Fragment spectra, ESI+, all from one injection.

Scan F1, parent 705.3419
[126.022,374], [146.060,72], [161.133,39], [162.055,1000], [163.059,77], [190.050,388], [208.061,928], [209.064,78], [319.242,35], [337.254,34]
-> No confident match or formula. RT = 3.6 min

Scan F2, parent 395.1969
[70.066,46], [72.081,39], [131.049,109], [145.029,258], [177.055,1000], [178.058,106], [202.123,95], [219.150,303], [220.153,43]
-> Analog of Diferuloyl putrescine (COc1cc(C=CC(=O)NCCCCNC(=O)C=Cc2ccc(O)c(OC)c2)ccc1O); mass difference -46.0055, -CH2O2. Formula C23H26N2O4, [M+H]+. The scaffold is a hypothesis. RT = 3.6 min.
Peak assignments: m/z 131.049 C9H7O+; m/z 145.029 C9H5O2+; m/z 177.055 C10H9O3+; m/z 202.123 C13H16NO+; m/z 219.150 C13H19N2O+

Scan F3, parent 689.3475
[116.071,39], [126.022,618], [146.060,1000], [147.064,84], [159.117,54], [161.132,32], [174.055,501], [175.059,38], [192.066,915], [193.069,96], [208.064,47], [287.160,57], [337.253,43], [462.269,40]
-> No confident match or formula. RT = 3.7 min

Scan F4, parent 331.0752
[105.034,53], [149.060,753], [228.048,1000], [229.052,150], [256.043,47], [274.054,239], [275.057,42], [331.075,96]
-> Ion C16H15N2O4S+; neutral C16H14N2O4S, RDBE 11; structure open. RT = 3.7 min.
Peak assignments: m/z 105.034 C7H5O+; m/z 149.060 C9H9O2+; m/z 228.048 C13H10NOS+; m/z 256.043 C14H10NO2S+ (C2H5NO2 lost); m/z 274.054 C14H12NO3S+ (C2H3NO lost); m/z 331.075 precursor

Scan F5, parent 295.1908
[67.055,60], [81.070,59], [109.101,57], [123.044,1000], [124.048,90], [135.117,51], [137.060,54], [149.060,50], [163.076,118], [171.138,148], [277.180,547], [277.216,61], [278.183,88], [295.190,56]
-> Ion formula C17H27O4+; adduct and structure open. Confidence 1.00. RT = 3.9 min.
Peak assignments: m/z 67.055 C5H7+; m/z 81.070 C6H9+; m/z 109.101 C8H13+; m/z 123.044 C7H7O2+; m/z 135.117 C10H15+; m/z 137.060 C8H9O2+; m/z 149.060 C9H9O2+; m/z 163.076 C10H11O2+; m/z 171.138 C10H19O2+; m/z 277.180 C17H25O3+ (H2O lost); m/z 295.190 precursor

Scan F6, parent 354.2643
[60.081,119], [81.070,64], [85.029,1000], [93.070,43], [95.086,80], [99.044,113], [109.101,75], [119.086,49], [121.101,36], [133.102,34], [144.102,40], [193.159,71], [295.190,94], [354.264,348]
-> Fragments are those of a acylcarnitine. Mass fits CAR 13:2, C20H35NO4, as [M+H]+. RT = 4.2 min.
Peak assignments: m/z 60.081 C3H10N+; m/z 81.070 C6H9+; m/z 85.029 C4H5O2+; m/z 93.070 C7H9+; m/z 95.086 C7H11+; m/z 99.044 C5H7O2+; m/z 109.101 C8H13+; m/z 119.086 C9H11+; m/z 193.159 C13H21O+; m/z 295.190 C17H27O4+ (C3H9N lost); m/z 354.264 precursor

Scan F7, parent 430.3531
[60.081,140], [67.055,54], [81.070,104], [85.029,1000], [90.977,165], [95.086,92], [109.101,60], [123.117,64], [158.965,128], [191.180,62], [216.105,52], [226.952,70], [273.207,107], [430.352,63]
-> CAR 17:0;O, C24H47NO5, [M+H]+; acylcarnitine by its class-specific fragments. Only the carbons, unsaturation and extra oxygens of the chain are known. RT = 4.3 min.
Peak assignments: m/z 60.081 C3H10N+; m/z 67.055 C5H7+; m/z 81.070 C6H9+; m/z 85.029 C4H5O2+; m/z 95.086 C7H11+; m/z 109.101 C8H13+; m/z 123.117 C9H15+; m/z 191.180 C14H23+; m/z 273.207 C15H29O4+; m/z 430.352 precursor

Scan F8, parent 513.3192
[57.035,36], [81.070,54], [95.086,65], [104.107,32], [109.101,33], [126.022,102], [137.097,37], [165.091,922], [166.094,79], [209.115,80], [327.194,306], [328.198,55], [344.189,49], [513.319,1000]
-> Likely formula C29H46O6 ([M+Na]+, ion C29H46NaO6+). This ion alone may not settle the call. Confidence 0.93. RT = 4.4 min.
Peak assignments: m/z 81.070 C6H9+; m/z 95.086 C7H11+; m/z 165.091 C10H13O2+; m/z 209.115 C10H18NaO3+; m/z 327.194 C19H28NaO3+; m/z 513.319 precursor

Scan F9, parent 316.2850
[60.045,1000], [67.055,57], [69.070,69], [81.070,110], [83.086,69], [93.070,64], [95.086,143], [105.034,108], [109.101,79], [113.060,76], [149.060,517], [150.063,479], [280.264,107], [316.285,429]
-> Ion formula C18H38NO3+; adduct and structure open. Confidence 0.96. RT = 4.4 min.
Peak assignments: m/z 60.045 C2H6NO+; m/z 67.055 C5H7+; m/z 69.070 C5H9+; m/z 81.070 C6H9+; m/z 83.086 C6H11+; m/z 93.070 C7H9+; m/z 95.086 C7H11+; m/z 109.101 C8H13+; m/z 113.060 C6H9O2+; m/z 280.264 C18H34NO+ (2 H2O lost); m/z 316.285 precursor

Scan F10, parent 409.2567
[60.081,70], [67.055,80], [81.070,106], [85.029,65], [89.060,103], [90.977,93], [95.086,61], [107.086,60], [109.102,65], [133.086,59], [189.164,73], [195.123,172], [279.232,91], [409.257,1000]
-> Likely formula C21H38O6 ([M+Na]+, ion C21H38NaO6+). This ion alone may not settle the call. Confidence 0.91. RT = 4.4 min.
Peak assignments: m/z 67.055 C5H7+; m/z 81.070 C6H9+; m/z 85.029 C4H5O2+; m/z 95.086 C7H11+; m/z 107.086 C8H11+; m/z 109.102 C8H13+; m/z 189.164 C14H21+; m/z 195.123 C8H19O5+; m/z 279.232 C18H31O2+; m/z 409.257 precursor

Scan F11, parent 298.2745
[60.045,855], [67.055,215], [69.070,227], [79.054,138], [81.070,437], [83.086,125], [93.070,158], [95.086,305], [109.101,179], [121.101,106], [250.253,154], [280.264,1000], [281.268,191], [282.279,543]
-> Ion formula C18H36NO2+; adduct and structure open. Confidence 1.00. RT = 4.6 min.
Peak assignments: m/z 60.045 C2H6NO+; m/z 67.055 C5H7+; m/z 69.070 C5H9+; m/z 79.054 C6H7+; m/z 81.070 C6H9+; m/z 83.086 C6H11+; m/z 93.070 C7H9+; m/z 95.086 C7H11+; m/z 109.101 C8H13+; m/z 121.101 C9H13+; m/z 250.253 C17H32N+ (CH4O2 lost); m/z 280.264 C18H34NO+ (H2O lost)

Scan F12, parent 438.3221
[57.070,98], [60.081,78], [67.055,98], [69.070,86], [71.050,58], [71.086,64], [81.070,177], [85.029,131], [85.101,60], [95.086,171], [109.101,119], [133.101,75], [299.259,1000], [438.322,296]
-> Tentative composition C25H44NO5+. Confidence 0.53. RT = 4.6 min.
Peak assignments: m/z 57.070 C4H9+; m/z 67.055 C5H7+; m/z 69.070 C5H9+; m/z 71.050 C4H7O+; m/z 71.086 C5H11+; m/z 81.070 C6H9+; m/z 85.029 C4H5O2+; m/z 85.101 C6H13+; m/z 95.086 C7H11+; m/z 109.101 C8H13+; m/z 133.101 C10H13+; m/z 299.259 C18H35O3+; m/z 438.322 precursor

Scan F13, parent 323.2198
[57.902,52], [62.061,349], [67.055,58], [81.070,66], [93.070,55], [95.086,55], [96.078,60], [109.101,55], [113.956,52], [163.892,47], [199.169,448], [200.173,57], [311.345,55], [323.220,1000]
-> Likely formula C17H32O4 ([M+Na]+, ion C17H32NaO4+). Likely class: Fatty Acyls. This ion alone may not settle the call. Confidence 0.93. RT = 4.6 min.
Peak assignments: m/z 67.055 C5H7+; m/z 81.070 C6H9+; m/z 93.070 C7H9+; m/z 95.086 C7H11+; m/z 109.101 C8H13+; m/z 199.169 C12H23O2+; m/z 323.220 precursor

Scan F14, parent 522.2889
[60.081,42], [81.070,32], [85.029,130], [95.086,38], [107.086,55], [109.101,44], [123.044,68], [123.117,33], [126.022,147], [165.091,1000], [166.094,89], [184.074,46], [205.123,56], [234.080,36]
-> Ion formula C28H44NO6S+; adduct and structure open. Confidence 0.91. RT = 4.7 min.
Peak assignments: m/z 60.081 C3H10N+; m/z 85.029 C4H5O2+; m/z 107.086 C8H11+; m/z 109.101 C8H13+; m/z 123.044 C7H7O2+; m/z 126.022 C2H8NO3S+; m/z 165.091 C10H13O2+; m/z 205.123 C13H17O2+

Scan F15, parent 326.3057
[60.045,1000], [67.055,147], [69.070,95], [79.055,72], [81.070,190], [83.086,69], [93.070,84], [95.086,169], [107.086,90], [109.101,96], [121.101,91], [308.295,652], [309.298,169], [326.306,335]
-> Likely formula C20H39NO2 ([M+H]+, ion C20H40NO2+). Confidence 0.84. RT = 4.7 min.
Peak assignments: m/z 60.045 C2H6NO+; m/z 67.055 C5H7+; m/z 69.070 C5H9+; m/z 79.055 C6H7+; m/z 81.070 C6H9+; m/z 83.086 C6H11+; m/z 93.070 C7H9+; m/z 95.086 C7H11+; m/z 107.086 C8H11+; m/z 109.101 C8H13+; m/z 121.101 C9H13+; m/z 308.295 C20H38NO+ (H2O lost); m/z 326.306 precursor

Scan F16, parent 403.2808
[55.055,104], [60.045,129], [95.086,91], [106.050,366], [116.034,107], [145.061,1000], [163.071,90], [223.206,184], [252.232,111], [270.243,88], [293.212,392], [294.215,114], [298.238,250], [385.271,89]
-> Likely formula C20H38N2O6 ([M+H]+, ion C20H39N2O6+). Likely class: Carboxylic acids and derivatives. Confidence 0.95. RT = 4.7 min.
Chance of each structure for C20H38N2O6 [M+H]+: CC(C)CCCCCCCCCC(O)CC(=O)NCC(=O)NC(CO)C(=O)O (in silico) (0.12); CCCCCCCCCCCCC(O)CC(=O)NCC(=O)NC(CO)C(=O)O (in silico) (0.06); not listed (0.82)
Peak assignments: m/z 55.055 C4H7+; m/z 60.045 C2H6NO+; m/z 95.086 C7H11+; m/z 106.050 C3H8NO3+; m/z 116.034 C4H6NO3+; m/z 145.061 C5H9N2O3+; m/z 163.071 C5H11N2O4+; m/z 223.206 C15H27O+; m/z 252.232 C16H30NO+; m/z 270.243 C16H32NO2+; m/z 293.212 C18H29O3+; m/z 298.238 C17H32NO3+; m/z 385.271 C20H37N2O5+ (H2O lost)

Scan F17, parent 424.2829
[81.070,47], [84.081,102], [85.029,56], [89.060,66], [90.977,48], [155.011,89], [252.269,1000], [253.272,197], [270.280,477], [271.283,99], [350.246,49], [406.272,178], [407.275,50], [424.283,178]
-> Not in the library, but it fragments like LPE O-16:1 offset by -14.0157 = -CH2. That gives C20H42NO6P ([M+H]+). Likely change: one CH2 fewer (demethylated form or lower homolog). The scaffold is a hypothesis. RT = 4.9 min.
Peak assignments: m/z 81.070 C6H9+; m/z 84.081 C5H10N+; m/z 89.060 C4H9O2+; m/z 155.011 C3H8O5P+; m/z 252.269 C17H34N+; m/z 270.280 C17H36NO+; m/z 350.246 C17H37NO4P+ (C3H6O2 lost); m/z 406.272 C20H41NO5P+ (H2O lost); m/z 424.283 precursor

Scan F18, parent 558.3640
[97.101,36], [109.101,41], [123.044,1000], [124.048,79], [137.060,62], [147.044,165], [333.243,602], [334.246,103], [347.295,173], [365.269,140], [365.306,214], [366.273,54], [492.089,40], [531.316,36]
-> Likely formula C29H48O9 ([M+NH4]+, ion C29H52NO9+). Confidence 0.97. RT = 5.0 min.
Peak assignments: m/z 109.101 C8H13+; m/z 123.044 C7H7O2+; m/z 137.060 C8H9O2+; m/z 147.044 C9H7O2+; m/z 333.243 C21H33O3+; m/z 347.295 C23H39O2+; m/z 365.269 C22H37O4+; m/z 365.306 C23H41O3+

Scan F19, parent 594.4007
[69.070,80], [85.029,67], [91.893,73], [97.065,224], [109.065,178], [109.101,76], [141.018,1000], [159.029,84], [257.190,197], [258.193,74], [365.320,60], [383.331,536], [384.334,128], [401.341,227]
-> Likely formula C33H52O8 ([M+NH4]+, ion C33H56NO8+). Confidence 0.96. RT = 5.0 min.
Peak assignments: m/z 69.070 C5H9+; m/z 85.029 C4H5O2+; m/z 97.065 C6H9O+; m/z 109.065 C7H9O+; m/z 109.101 C8H13+; m/z 141.018 C6H5O4+; m/z 159.029 C6H7O5+; m/z 257.190 C18H25O+; m/z 365.320 C27H41+; m/z 383.331 C27H43O+; m/z 401.341 C27H45O2+

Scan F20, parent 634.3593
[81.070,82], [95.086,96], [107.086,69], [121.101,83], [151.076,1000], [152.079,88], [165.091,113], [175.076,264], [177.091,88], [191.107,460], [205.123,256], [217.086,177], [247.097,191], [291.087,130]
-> Likely formula C34H48O10 ([M+NH4]+, ion C34H52NO10+). Confidence 0.98. RT = 5.1 min.
Peak assignments: m/z 81.070 C6H9+; m/z 95.086 C7H11+; m/z 107.086 C8H11+; m/z 121.101 C9H13+; m/z 151.076 C9H11O2+; m/z 165.091 C10H13O2+; m/z 175.076 C11H11O2+; m/z 177.091 C11H13O2+; m/z 191.107 C12H15O2+; m/z 205.123 C13H17O2+; m/z 217.086 C13H13O3+; m/z 247.097 C14H15O4+; m/z 291.087 C15H15O6+

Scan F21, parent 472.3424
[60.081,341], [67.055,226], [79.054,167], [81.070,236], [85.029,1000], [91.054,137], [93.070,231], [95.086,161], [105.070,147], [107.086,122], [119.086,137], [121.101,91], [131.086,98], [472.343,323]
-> Ion formula C29H46NO4+; adduct and structure open. Likely class: Fatty Acyls. Confidence 1.00. RT = 5.2 min.
Peak assignments: m/z 60.081 C3H10N+; m/z 67.055 C5H7+; m/z 79.054 C6H7+; m/z 81.070 C6H9+; m/z 85.029 C4H5O2+; m/z 91.054 C7H7+; m/z 93.070 C7H9+; m/z 95.086 C7H11+; m/z 105.070 C8H9+; m/z 107.086 C8H11+; m/z 119.086 C9H11+; m/z 121.101 C9H13+; m/z 131.086 C10H11+; m/z 472.343 precursor

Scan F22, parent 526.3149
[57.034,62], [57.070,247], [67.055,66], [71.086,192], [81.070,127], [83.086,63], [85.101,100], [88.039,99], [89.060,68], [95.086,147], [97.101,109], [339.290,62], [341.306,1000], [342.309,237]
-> Ion formula C24H49NO9P+; adduct and structure open. Likely class: Glycerophospholipids. Confidence 1.00. RT = 5.4 min.
Peak assignments: m/z 57.034 C3H5O+; m/z 57.070 C4H9+; m/z 67.055 C5H7+; m/z 71.086 C5H11+; m/z 81.070 C6H9+; m/z 83.086 C6H11+; m/z 85.101 C6H13+; m/z 88.039 C3H6NO2+; m/z 89.060 C4H9O2+; m/z 95.086 C7H11+; m/z 97.101 C7H13+; m/z 339.290 C21H39O3+; m/z 341.306 C21H41O3+

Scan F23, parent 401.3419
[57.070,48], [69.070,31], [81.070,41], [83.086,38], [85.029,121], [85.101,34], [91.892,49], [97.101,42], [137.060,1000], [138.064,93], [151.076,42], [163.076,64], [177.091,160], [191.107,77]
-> Tentative composition C27H45O2+. Confidence 0.82. RT = 5.5 min.
Chance of each structure for C27H44O2 [M+H]+: 2,8-dimethyl-2-(4,8,12-trimethyltridecyl)chromen-6-ol, Cc1cc(O)cc2c1OC(C)(CCCC(C)CCCC(C)CCCC(C)C)C=C2 (0.30); not listed (0.70)
Peak assignments: m/z 57.070 C4H9+; m/z 81.070 C6H9+; m/z 85.029 C4H5O2+; m/z 97.101 C7H13+; m/z 137.060 C8H9O2+; m/z 151.076 C9H11O2+; m/z 163.076 C10H11O2+; m/z 177.091 C11H13O2+; m/z 191.107 C12H15O2+

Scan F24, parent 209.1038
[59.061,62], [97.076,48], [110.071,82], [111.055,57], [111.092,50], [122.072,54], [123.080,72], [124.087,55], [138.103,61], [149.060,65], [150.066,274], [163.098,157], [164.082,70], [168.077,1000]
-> Ion formula C9H13N4O2+; adduct and structure open. Confidence 0.94. RT = 7.2 min.
Peak assignments: m/z 59.061 C2H7N2+; m/z 97.076 C5H9N2+; m/z 110.071 C5H8N3+ (C4H5NO2 lost); m/z 111.055 C5H7N2O+ (C4H6N2O lost); m/z 111.092 C6H11N2+ (C3H2N2O2 lost); m/z 122.072 C6H8N3+ (C3H5NO2 lost); m/z 124.087 C6H10N3+ (C3H3NO2 lost); m/z 138.103 C7H12N3+ (C2HNO2 lost); m/z 150.066 C7H8N3O+ (C2H5NO lost); m/z 163.098 C8H11N4+ (CH2O2 lost); m/z 164.082 C8H10N3O+ (CH3NO lost); m/z 168.077 C7H10N3O2+ (C2H3N lost)

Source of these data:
Organism: Mus musculus
Acquired on: Q Exactive
This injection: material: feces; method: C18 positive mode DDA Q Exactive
Study: Maternal Infant Mouse Antibiotics
MassIVE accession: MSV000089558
